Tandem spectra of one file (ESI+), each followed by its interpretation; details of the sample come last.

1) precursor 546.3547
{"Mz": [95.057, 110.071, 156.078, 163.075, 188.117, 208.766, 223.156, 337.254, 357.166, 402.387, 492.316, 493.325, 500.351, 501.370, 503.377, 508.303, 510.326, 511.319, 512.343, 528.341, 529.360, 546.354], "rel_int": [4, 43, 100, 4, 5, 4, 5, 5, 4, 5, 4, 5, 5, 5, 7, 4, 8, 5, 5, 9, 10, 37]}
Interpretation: The ion is C30H48N3O6+. RT = 3.2 min.
Assigned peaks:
  110.071 C5H8N3+
  156.078 C6H10N3O2+
  223.156 C10H23O5+
  500.351 C29H46N3O4+ loss of CH2O2
  511.319 C30H43N2O5+ loss of H2O + NH3
  546.354 precursor

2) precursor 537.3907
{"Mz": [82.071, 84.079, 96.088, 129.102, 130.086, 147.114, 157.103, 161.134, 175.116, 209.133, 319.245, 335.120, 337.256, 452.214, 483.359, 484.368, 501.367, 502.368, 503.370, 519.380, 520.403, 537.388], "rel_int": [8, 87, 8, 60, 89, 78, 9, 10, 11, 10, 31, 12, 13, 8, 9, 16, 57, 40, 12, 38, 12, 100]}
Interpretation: Ion C30H53N2O6+, likely [M+H]+ of C30H52N2O6; structure open. Class: Steroids and steroid derivatives. RT = 3.3 min.
Assigned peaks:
  129.102 C6H13N2O+
  130.086 C6H12NO2+
  147.114 C6H15N2O2+
  157.103 C12H13+
  161.134 C12H17+
  209.133 C16H17+
  483.359 C30H47N2O3+ loss of 3 H2O
  484.368 C27H50NO6+ loss of C3H3N
  501.367 C30H49N2O4+ loss of 2 H2O
  519.380 C30H51N2O5+ loss of H2O
  537.388 precursor

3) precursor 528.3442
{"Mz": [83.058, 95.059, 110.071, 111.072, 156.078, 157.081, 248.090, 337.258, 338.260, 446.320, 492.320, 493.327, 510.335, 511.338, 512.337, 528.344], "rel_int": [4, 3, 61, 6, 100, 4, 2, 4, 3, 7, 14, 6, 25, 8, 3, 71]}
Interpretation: The ion is C30H46N3O5+. Class: Steroids and steroid derivatives. RT = 3.6 min.
Assigned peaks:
  110.071 C5H8N3+
  156.078 C6H10N3O2+
  337.258 C24H33O+ loss of C6H13N3O4
  446.320 C29H40N3O+ loss of CH6O4
  510.335 C30H44N3O4+ loss of H2O
  528.344 precursor

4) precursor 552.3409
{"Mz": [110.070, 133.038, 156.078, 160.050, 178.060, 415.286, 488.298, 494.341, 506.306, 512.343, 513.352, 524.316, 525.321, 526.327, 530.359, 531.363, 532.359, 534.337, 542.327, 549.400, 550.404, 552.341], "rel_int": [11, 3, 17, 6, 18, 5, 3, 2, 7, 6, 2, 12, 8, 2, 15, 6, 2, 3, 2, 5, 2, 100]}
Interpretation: [M+Na]+ of C30H47N3O5: His-CDCA, CC(CCC(=O)NC(Cc1cnc[nH]1)C(=O)O)C1CCC2C3C(O)CC4CC(O)CCC4(C)C3CCC12C, or an isomer much like it. Class: Steroids and steroid derivatives. RT = 3.7 min.
Assigned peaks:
  110.070 C3H9N3Na+
  133.038 C5H6N2NaO+
  160.050 C6H7N3NaO+
  178.060 C6H9N3NaO2+
  506.306 C28H41N3NaO4+ loss of C2H6O
  524.316 C28H43N3NaO5+ loss of C2H4
  534.337 C30H45N3NaO4+ loss of H2O
  552.341 precursor

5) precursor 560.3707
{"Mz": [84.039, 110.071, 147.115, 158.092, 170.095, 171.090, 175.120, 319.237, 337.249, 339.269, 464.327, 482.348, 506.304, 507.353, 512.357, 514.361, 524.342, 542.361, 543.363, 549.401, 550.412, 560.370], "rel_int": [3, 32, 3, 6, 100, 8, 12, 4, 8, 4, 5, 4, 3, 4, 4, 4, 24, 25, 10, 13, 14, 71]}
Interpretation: Tentative composition C31H50N3O6+. RT = 3.8 min.
Assigned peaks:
  110.071 C5H8N3+
  158.092 C6H12N3O2+
  337.249 C19H33N2O3+
  542.361 C31H48N3O5+ loss of H2O
  560.370 precursor

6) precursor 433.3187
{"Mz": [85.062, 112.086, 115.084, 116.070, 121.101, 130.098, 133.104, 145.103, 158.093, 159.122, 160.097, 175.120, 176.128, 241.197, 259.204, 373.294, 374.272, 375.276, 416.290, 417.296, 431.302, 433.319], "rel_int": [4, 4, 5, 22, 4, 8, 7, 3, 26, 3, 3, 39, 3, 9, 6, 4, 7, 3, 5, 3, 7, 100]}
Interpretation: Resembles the [M+H]+ spectrum of FA 18:3 amide of arginine (m/z 435.3330); the precursor differs by -H2. Likely C24H40N4O3, observed as [M+H]+. Treat the relationship as a lead only. RT = 3.8 min.
Assigned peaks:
  112.086 C5H10N3+
  116.070 C5H10NO2+
  121.101 C9H13+
  130.098 C5H12N3O+
  133.104 C10H13+
  145.103 C11H13+
  158.093 C6H12N3O2+
  175.120 C6H15N4O2+
  241.197 C18H25+ loss of C6H16N4O3
  259.204 C13H27N2O3+ loss of C11H14N2
  374.272 C23H36NO3+ loss of CH5N3
  416.290 C24H38N3O3+ loss of NH3
  433.319 precursor

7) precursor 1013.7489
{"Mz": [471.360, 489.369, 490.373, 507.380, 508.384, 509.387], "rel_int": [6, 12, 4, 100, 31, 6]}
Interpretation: Tentative composition C58H101N4O10+. Another ion of the same compound would help confirm this. RT = 3.8 min

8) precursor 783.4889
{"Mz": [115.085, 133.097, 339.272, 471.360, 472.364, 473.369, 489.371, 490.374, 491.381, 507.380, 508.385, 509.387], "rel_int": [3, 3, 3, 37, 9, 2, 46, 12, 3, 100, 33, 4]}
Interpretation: Unknown. RT = 3.9 min

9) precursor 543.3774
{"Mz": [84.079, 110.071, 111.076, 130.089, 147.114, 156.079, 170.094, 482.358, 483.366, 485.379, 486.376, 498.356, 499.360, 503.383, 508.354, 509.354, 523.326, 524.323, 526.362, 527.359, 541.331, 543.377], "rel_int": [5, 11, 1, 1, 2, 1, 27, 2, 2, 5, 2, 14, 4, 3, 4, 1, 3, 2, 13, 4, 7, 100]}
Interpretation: Putatively Lys-CDCA (C30H52N2O5, [M+Na]+): CC(CCC(=O)NC(CCCCN)C(=O)O)C1CCC2C3C(O)CC4CC(O)CCC4(C)C3CCC12C A positional isomer or stereoisomer could give the same spectrum. RT = 3.9 min.
Assigned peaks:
  170.094 C10H13NNa+
  483.366 C30H47N2O3+ loss of H5NaO2
  498.356 C29H49NNaO4+ loss of CH3NO
  543.377 precursor

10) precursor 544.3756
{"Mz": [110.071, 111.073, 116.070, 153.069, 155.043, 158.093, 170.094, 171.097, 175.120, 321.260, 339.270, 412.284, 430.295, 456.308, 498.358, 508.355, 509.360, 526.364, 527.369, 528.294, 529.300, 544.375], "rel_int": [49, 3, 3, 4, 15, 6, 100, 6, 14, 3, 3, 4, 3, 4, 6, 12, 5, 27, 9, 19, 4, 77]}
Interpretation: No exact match. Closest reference: His-HDCA, CC(CCC(=O)NC(Cc1c[nH]cn1)C(=O)O)C1CCC2C3CC(O)C4CC(O)CCC4(C)C3CCC12C ([M+H]+ 530.3588), shifted by +14.0157 (+CH2). Likely C31H49N3O5, observed as [M+H]+. Treat the relationship as a lead only. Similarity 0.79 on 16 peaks. RT = 4.0 min.
Assigned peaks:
  110.071 C5H8N3+
  170.094 C7H12N3O2+
  321.260 C24H33+
  508.355 C31H46N3O3+ loss of 2 H2O
  526.364 C31H48N3O4+ loss of H2O
  544.375 precursor

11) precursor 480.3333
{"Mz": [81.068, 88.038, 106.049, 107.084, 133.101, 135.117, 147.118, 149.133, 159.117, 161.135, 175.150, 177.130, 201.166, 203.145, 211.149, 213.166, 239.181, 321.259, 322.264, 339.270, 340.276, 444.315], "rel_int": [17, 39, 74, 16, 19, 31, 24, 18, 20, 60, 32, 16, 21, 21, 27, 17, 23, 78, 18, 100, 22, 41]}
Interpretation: Ion C27H46NO6+, likely [M+H]+ of C27H45NO6; structure open. Class: Steroids and steroid derivatives. RT = 4.0 min.
Assigned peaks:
  106.049 C3H8NO3+
  133.101 C10H13+
  135.117 C10H15+
  147.118 C11H15+
  149.133 C11H17+
  159.117 C12H15+
  175.150 C13H19+
  201.166 C15H21+
  203.145 C14H19O+
  211.149 C16H19+
  213.166 C16H21+
  239.181 C18H23+
  321.259 C24H33+ loss of C3H13NO6
  444.315 C27H42NO4+ loss of 2 H2O

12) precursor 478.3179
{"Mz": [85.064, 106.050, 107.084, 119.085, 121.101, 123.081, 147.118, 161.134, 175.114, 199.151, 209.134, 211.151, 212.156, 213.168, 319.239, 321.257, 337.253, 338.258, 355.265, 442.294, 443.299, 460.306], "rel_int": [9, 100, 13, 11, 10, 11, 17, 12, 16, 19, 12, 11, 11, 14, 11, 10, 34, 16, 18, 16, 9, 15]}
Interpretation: The ion is C27H44NO6+. Class: Steroids and steroid derivatives. RT = 4.1 min.
Assigned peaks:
  106.050 C3H8NO3+
  119.085 C9H11+
  121.101 C9H13+
  123.081 C8H11O+
  147.118 C11H15+
  161.134 C12H17+
  175.114 C12H15O+
  199.151 C15H19+
  209.134 C16H17+
  211.151 C16H19+
  321.257 C24H33+ loss of C3H11NO6
  337.253 C24H33O+ loss of C3H11NO5
  355.265 C24H35O2+ loss of C3H9NO4
  442.294 C27H40NO4+ loss of 2 H2O
  460.306 C27H42NO5+ loss of H2O

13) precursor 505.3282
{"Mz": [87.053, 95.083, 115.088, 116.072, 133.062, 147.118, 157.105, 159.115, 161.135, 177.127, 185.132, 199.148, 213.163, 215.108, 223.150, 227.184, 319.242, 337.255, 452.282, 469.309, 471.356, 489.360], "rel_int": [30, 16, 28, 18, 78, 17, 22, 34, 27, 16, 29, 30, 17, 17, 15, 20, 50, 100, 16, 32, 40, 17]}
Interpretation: The ion is C28H45N2O6+. Class: Steroids and steroid derivatives. RT = 4.1 min.
Assigned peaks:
  115.088 C5H11N2O+
  116.072 C5H10NO2+
  133.062 C4H9N2O3+
  147.118 C11H15+
  159.115 C7H15N2O2+
  161.135 C12H17+
  177.127 C12H17O+
  185.132 C14H17+
  199.148 C15H19+
  213.163 C11H21N2O2+
  215.108 C14H15O2+
  223.150 C17H19+
  319.242 C19H31N2O2+ loss of C9H14O4
  337.255 C24H33O+ loss of C4H12N2O5
  452.282 C28H38NO4+ loss of 2 H2O + NH3
  469.309 C28H41N2O4+ loss of 2 H2O

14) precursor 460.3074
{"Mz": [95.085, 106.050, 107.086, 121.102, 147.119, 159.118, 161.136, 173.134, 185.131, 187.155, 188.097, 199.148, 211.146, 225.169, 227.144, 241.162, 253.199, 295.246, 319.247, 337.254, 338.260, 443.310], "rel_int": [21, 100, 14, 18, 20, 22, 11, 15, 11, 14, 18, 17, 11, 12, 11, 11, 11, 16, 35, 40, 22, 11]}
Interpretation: The ion is C27H42NO5+. Class: Steroids and steroid derivatives. RT = 4.1 min.
Assigned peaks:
  95.085 C7H11+
  106.050 C3H8NO3+
  107.086 C8H11+
  121.102 C9H13+
  147.119 C11H15+
  159.118 C12H15+
  173.134 C13H17+
  199.148 C15H19+
  227.144 C16H19O+
  241.162 C17H21O+
  253.199 C19H25+
  295.246 C22H31+ loss of C5H11NO5
  337.254 C24H33O+ loss of C3H9NO4

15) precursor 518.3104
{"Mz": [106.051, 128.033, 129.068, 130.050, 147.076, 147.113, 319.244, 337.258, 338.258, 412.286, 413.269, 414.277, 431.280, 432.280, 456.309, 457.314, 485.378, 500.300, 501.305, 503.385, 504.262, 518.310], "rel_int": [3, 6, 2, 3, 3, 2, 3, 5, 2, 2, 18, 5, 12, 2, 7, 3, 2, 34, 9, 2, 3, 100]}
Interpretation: Ion C27H45NNaO7+, likely [M+Na]+ of C27H45NO7; structure open. Class: Steroids and steroid derivatives. RT = 4.1 min.
Assigned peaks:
  106.051 C3H8NO3+
  128.033 C3H7NNaO3+
  130.050 C5H8NO3+
  337.258 C17H37O6+ loss of C10H8NNaO
  338.258 C16H36NO6+ loss of C11H9NaO
  432.280 C25H38NO5+ loss of C2H7NaO2
  456.309 C26H43NNaO4+ loss of CH2O3
  500.300 C27H43NNaO6+ loss of H2O
  518.310 precursor

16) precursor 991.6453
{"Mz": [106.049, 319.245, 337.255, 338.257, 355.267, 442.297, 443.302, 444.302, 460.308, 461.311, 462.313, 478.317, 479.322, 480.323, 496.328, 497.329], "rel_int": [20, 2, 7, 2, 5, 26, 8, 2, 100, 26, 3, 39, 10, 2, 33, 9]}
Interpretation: The ion is C54H91N2O14+. Class: Steroids and steroid derivatives. RT = 4.1 min.
Assigned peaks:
  106.049 C3H8NO3+
  337.255 C24H33O+
  355.267 C24H35O2+
  442.297 C27H40NO4+
  460.308 C27H42NO5+

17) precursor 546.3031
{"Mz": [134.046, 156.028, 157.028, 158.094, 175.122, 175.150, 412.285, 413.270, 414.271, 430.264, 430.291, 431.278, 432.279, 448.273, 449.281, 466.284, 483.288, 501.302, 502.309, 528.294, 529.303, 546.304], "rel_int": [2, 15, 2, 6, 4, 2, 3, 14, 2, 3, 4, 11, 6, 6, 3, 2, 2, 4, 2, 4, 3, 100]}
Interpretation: Ion C28H45NNaO8+, likely [M+Na]+ of C28H45NO8; structure open. Class: Steroids and steroid derivatives. RT = 4.2 min.
Assigned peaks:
  134.046 C4H8NO4+
  156.028 C4H7NNaO4+
  158.094 C9H13NNa+
  175.150 C13H19+
  430.264 C25H36NO5+ loss of C3H9NaO3
  432.279 C25H38NO5+ loss of C3H7NaO3
  528.294 C28H43NNaO7+ loss of H2O
  546.304 precursor

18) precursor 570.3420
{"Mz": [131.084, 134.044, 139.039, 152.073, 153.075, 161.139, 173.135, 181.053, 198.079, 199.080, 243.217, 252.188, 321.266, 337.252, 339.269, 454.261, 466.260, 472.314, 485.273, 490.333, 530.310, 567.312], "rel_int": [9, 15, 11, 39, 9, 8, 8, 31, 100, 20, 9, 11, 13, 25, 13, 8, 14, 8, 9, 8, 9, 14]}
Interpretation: The ion is C33H48NO7+. Class: Steroids and steroid derivatives. RT = 4.5 min.
Possible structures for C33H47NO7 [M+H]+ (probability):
  CC(CCC(=O)NC(Cc1ccc(O)c(O)c1)C(=O)O)C1CCC2C3C(O)CC4CC(=O)CCC4(C)C3CCC12C (in silico) 11%
  none of these 89%
Assigned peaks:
  134.044 C4H8NO4+
  139.039 C7H7O3+
  152.073 C8H10NO2+
  198.079 C9H12NO4+
  321.266 C17H37O5+
  337.252 C24H33O+
  454.261 C27H36NO5+ loss of C6H12O2
  466.260 C28H36NO5+ loss of C5H12O2
  485.273 C32H37O4+ loss of CH11NO3
  490.333 C32H44NO3+ loss of CH4O4
  530.310 C30H44NO7+ loss of C3H4

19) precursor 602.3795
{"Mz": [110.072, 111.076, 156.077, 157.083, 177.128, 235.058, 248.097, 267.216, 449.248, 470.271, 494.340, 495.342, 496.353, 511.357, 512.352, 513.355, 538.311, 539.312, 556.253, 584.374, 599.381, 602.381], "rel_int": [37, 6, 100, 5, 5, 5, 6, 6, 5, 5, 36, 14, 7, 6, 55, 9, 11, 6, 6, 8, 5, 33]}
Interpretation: Ion C33H52N3O7+, likely [M+H]+ of C33H51N3O7; structure open. Class: Steroids and steroid derivatives. RT = 4.6 min.
Assigned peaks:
  110.072 C5H8N3+
  156.077 C6H10N3O2+
  177.128 C12H17O+
  494.340 C30H44N3O3+ loss of C3H8O4
  511.357 C31H47N2O4+ loss of C2H5NO3
  512.352 C30H46N3O4+ loss of C3H6O3
  539.312 C31H43N2O6+ loss of C2H9NO
  584.374 C33H50N3O6+ loss of H2O
  602.381 precursor

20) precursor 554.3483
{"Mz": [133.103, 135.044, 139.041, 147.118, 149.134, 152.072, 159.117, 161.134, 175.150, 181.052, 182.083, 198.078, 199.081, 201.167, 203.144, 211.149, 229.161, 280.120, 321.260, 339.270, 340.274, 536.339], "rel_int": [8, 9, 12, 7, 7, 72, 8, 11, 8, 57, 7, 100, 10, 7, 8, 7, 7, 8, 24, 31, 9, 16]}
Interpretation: The ion is C33H48NO6+. Class: Steroids and steroid derivatives. RT = 4.7 min.
Assigned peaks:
  133.103 C10H13+
  135.044 C8H7O2+
  139.041 C7H7O3+
  147.118 C11H15+
  149.134 C11H17+
  152.072 C8H10NO2+
  159.117 C12H15+
  161.134 C12H17+
  175.150 C13H19+
  181.052 C9H9O4+
  182.083 C9H12NO3+
  198.078 C9H12NO4+
  203.144 C14H19O+
  211.149 C16H19+
  229.161 C16H21O+
  280.120 C14H18NO5+
  321.260 C24H33+
  536.339 C33H46NO5+ loss of H2O

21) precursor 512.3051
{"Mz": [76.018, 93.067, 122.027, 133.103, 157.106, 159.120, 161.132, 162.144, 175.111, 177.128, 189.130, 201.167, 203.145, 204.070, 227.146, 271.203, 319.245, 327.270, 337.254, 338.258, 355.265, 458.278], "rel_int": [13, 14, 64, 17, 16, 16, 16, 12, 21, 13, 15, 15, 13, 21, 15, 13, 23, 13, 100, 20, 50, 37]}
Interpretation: Ion C27H46NO6S+, likely [M+H]+ of C27H45NO6S; structure open. Class: Steroids and steroid derivatives. RT = 4.7 min.
Assigned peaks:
  122.027 C3H8NO2S+
  133.103 C10H13+
  157.106 C9H17S+
  159.120 C9H19S+
  161.132 C12H17+
  175.111 C12H15O+
  177.128 C12H17O+
  201.167 C12H25S+
  203.145 C14H19O+
  204.070 C8H14NO3S+
  327.270 C23H35O+ loss of C4H11NO5S
  337.254 C24H33O+ loss of C3H13NO5S
  355.265 C24H35O2+ loss of C3H11NO4S
  458.278 C27H40NO3S+ loss of 3 H2O

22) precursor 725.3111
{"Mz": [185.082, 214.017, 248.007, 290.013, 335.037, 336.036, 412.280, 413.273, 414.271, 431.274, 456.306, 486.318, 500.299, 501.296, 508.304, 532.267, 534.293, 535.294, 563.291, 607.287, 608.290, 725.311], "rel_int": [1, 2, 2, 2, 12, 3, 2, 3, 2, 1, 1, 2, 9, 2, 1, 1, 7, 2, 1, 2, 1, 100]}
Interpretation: Unknown. RT = 4.8 min

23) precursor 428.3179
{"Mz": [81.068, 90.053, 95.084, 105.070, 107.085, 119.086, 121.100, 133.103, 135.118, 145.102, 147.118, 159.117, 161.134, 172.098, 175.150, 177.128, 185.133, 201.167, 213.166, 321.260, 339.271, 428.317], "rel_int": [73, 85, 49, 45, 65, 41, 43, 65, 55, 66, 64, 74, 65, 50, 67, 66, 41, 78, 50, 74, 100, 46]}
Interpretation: The ion is C27H42NO3+. Class: Steroids and steroid derivatives. RT = 4.8 min.
Assigned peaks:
  105.070 C8H9+
  107.085 C8H11+
  119.086 C9H11+
  133.103 C10H13+
  135.118 C10H15+
  145.102 C11H13+
  147.118 C11H15+
  159.117 C12H15+
  161.134 C12H17+
  172.098 C8H14NO3+
  175.150 C13H19+
  177.128 C12H17O+
  185.133 C14H17+
  201.167 C15H21+
  213.166 C16H21+
  321.260 C24H33+ loss of C3H9NO3
  428.317 precursor

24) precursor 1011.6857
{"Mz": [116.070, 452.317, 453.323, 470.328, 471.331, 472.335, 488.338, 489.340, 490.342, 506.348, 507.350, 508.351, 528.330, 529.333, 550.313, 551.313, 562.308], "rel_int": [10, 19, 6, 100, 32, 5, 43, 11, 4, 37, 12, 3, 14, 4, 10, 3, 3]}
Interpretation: Tentative composition C58H95N2O12+. Class: Steroids and steroid derivatives. RT = 4.9 min.
Assigned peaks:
  116.070 C5H10NO2+
  452.317 C29H42NO3+
  470.328 C29H44NO4+

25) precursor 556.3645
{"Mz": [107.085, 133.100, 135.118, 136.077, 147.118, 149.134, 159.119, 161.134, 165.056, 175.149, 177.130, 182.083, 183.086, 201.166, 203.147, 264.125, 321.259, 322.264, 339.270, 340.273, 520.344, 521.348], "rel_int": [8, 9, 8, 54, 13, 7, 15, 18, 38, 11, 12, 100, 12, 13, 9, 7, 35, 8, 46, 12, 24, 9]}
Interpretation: [M+H]+ of C33H49NO6: Tyr-DCA, CC(CCC(=O)NC(Cc1ccc(O)cc1)C(=O)O)C1CCC2C3CCC4CC(O)CCC4(C)C3CC(O)C12C, or an isomer much like it. Class: Steroids and steroid derivatives. RT = 4.9 min.
Possible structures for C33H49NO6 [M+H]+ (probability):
  Tyr-DCA, CC(CCC(=O)NC(Cc1ccc(O)cc1)C(=O)O)C1CCC2C3CCC4CC(O)CCC4(C)C3CC(O)C12C 43%
  Tyr-CDCA, CC(CCC(=O)NC(Cc1ccc(O)cc1)C(=O)O)C1CCC2C3C(O)CC4CC(O)CCC4(C)C3CCC12C 8%
  none of these 49%
Assigned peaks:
  107.085 C8H11+
  135.118 C10H15+
  136.077 C8H10NO+
  147.118 C11H15+
  149.134 C11H17+
  159.119 C12H15+
  161.134 C12H17+
  165.056 C9H9O3+
  175.149 C13H19+
  177.130 C12H17O+
  182.083 C9H12NO3+
  201.166 C15H21+
  264.125 C14H18NO4+
  321.259 C24H33+
  520.344 C33H46NO4+ loss of 2 H2O

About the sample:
Acquired on: maXis
Material: synthetic conjugated bile acid mixture (bile acids CA, CDCA, DCA, HDCA, UDCA, muricholic acids with amino acids)
Method: maXis Q-ToF LC-MS/MS
Run type: standard
Study: Synthetic Conjugated Bile Acid Mixtures qtof
Tags: bile acids, synthesis, standards
